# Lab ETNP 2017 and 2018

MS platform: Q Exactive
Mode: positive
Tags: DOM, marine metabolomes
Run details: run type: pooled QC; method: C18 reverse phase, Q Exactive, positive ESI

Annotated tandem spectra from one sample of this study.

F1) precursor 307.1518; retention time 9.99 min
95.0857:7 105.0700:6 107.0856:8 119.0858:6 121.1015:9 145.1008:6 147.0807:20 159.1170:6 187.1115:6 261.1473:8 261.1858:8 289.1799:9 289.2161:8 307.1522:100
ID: Peaks explained: 261.1473 C14H22NaO3+, 147.0807 C10H11O+, 145.1008 C11H13+, 121.1015 C9H13+, 107.0856 C8H11+, 95.0857 C7H11+. Ion C15H24NaO5+, likely [M+Na]+ of C15H24O5; structure open. Estimated probability 0.97.

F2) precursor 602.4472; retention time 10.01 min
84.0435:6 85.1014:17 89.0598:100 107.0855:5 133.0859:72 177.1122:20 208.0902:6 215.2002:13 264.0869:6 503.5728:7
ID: Ion C29H64NO11+, likely [M+NH4]+ of C29H60O11; structure open. Likely class: Organooxygen compounds. Estimated probability 0.95.
Chance of each structure for C29H60O11 [M+NH4]+: CCCCCCCCCOCCOCCOCCOCCOCCOCCOCCOCCOCCOCCO, p=0.27; other, p=0.73

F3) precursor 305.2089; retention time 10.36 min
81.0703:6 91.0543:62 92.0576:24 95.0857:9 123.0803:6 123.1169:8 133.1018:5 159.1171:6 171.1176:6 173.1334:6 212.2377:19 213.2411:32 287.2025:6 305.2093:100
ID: Composition C17H30NaO3+; not identified further. Another ion of the same compound would help confirm this. Estimated probability 0.92.

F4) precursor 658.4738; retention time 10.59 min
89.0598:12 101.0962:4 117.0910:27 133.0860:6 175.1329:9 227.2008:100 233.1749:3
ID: Fragment formulas: 227.2008 C14H27O2+, 117.0910 C6H13O2+. Ion C32H68NO12+, likely [M+NH4]+ of C32H64O12; structure open. Estimated probability 0.94.
Chance of each structure for C32H64O12 [M+NH4]+: CCCCCCCCCCCC(=O)OCCOCCOCCOCCOCCOCCOCCOCCOCCOCCO, p=0.32; other, p=0.68

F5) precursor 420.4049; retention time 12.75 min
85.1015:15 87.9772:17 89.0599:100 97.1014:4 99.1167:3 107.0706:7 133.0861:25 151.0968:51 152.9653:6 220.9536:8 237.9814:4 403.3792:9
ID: Fragment formulas: 151.0968 C6H15O4+, 85.1015 C6H13+. Ion C24H54NO4+, likely [M+NH4]+ of C24H50O4; structure open. Likely class: Organooxygen compounds. Estimated probability 0.97.
Chance of each structure for C24H50O4 [M+NH4]+: 2-[2-(2-octadecoxyethoxy)ethoxy]ethanol, CCCCCCCCCCCCCCCCCCOCCOCCOCCO, p=0.48; other, p=0.52
